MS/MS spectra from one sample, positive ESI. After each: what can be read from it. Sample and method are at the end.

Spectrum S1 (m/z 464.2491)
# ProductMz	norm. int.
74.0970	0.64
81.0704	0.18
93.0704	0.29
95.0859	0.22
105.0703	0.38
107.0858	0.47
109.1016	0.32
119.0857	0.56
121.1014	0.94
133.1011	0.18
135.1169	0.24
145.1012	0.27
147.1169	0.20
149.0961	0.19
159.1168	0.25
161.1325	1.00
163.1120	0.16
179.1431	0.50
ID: Ion formula probably C21H38NO10+. Confidence 0.79. Observed at 6.6 min.
Peak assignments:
- m/z 179.1431 C12H19O+
- m/z 163.1120 C11H15O+
- m/z 161.1325 C12H17+
- m/z 159.1168 C12H15+
- m/z 149.0961 C10H13O+
- m/z 147.1169 C11H15+
- m/z 145.1012 C11H13+
- m/z 135.1169 C10H15+
- m/z 119.0857 C9H11+
- m/z 109.1016 C8H13+
- m/z 107.0858 C8H11+
- m/z 105.0703 C8H9+
- m/z 95.0859 C7H11+
- m/z 93.0704 C7H9+
- m/z 81.0704 C6H9+

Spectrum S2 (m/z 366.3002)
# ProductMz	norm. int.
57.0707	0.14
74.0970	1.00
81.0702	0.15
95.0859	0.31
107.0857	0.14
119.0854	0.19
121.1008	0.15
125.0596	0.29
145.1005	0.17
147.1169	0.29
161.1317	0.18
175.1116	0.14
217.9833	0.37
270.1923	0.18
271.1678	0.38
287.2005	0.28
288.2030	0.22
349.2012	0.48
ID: Ion formula C22H40NO3+; adduct and structure open. Confidence 0.98. Observed at 6.7 min.
Peak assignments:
- m/z 175.1116 C12H15O+
- m/z 147.1169 C11H15+
- m/z 145.1005 C11H13+
- m/z 125.0596 C7H9O2+
- m/z 119.0854 C9H11+
- m/z 107.0857 C8H11+
- m/z 95.0859 C7H11+
- m/z 81.0702 C6H9+
- m/z 57.0707 C4H9+

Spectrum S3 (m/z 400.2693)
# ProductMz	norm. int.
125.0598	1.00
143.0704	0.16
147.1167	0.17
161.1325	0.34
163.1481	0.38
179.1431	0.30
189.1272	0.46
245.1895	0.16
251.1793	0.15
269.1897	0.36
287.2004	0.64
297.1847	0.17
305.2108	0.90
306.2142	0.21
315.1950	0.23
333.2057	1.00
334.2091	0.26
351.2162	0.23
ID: Ion C21H38NO6+, likely [M+NH4]+ of C21H34O6; structure open. Confidence 0.99. Observed at 6.7 min.
Peak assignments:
- m/z 305.2108 C19H29O3+ (C2H9NO3 lost)
- m/z 297.1847 C20H25O2+
- m/z 287.2004 C19H27O2+
- m/z 269.1897 C19H25O+
- m/z 251.1793 C19H23+
- m/z 189.1272 C13H17O+
- m/z 179.1431 C12H19O+
- m/z 163.1481 C12H19+
- m/z 161.1325 C12H17+
- m/z 147.1167 C11H15+
- m/z 143.0704 C7H11O3+
- m/z 125.0598 C7H9O2+

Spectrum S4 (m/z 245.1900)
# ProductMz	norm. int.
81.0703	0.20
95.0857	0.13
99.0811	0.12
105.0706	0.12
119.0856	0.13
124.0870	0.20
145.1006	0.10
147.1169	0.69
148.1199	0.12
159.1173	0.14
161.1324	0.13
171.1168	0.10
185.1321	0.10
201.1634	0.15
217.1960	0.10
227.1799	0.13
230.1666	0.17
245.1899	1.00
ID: Ion formula C17H25O+; adduct and structure open. Confidence 1.00. Observed at 6.6 min.
Peak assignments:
- m/z 245.1899 precursor
- m/z 230.1666 C16H22O+•
- m/z 227.1799 C17H23+ (H2O lost)
- m/z 217.1960 C16H25+ (CO lost)
- m/z 201.1634 C15H21+ (C2H4O lost)
- m/z 185.1321 C14H17+ (C3H8O lost)
- m/z 171.1168 C13H15+ (C4H10O lost)
- m/z 161.1324 C12H17+ (C5H8O lost)
- m/z 159.1173 C12H15+ (C5H10O lost)
- m/z 147.1169 C11H15+ (C6H10O lost)
- m/z 145.1006 C11H13+
- m/z 119.0856 C9H11+
- m/z 105.0706 C8H9+
- m/z 99.0811 C6H11O+
- m/z 95.0857 C7H11+
- m/z 81.0703 C6H9+

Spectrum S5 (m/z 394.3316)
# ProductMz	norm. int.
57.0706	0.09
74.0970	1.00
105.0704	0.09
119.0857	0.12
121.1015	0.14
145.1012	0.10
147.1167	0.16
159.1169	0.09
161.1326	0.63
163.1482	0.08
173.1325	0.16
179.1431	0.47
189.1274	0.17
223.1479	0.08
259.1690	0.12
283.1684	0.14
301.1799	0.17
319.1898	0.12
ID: Ion C24H44NO3+, likely [M+H]+ of C24H43NO3; structure open. Confidence 0.84. Observed at 6.5 min.
Peak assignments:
- m/z 189.1274 C13H17O+
- m/z 179.1431 C12H19O+
- m/z 173.1325 C13H17+
- m/z 163.1482 C12H19+
- m/z 161.1326 C12H17+
- m/z 159.1169 C12H15+
- m/z 147.1167 C11H15+
- m/z 145.1012 C11H13+
- m/z 119.0857 C9H11+
- m/z 105.0704 C8H9+
- m/z 74.0970 C4H12N+
- m/z 57.0706 C4H9+
Possible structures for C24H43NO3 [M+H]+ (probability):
- 0.19 CCCCCC(O)C=CC1CCC(=O)C1CCCCCCC(=O)NCC(C)C
- 0.81 other

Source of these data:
Source given for the study: environmental samples
MS platform: Q Exactive HF
Preparation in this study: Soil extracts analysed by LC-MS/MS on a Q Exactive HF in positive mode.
Material: forest soil
Setting: forest
Method: positive mode LC-MS/MS, Q Exactive HF
Dataset: Tuebingen Forest Soil Meta-Metabolome
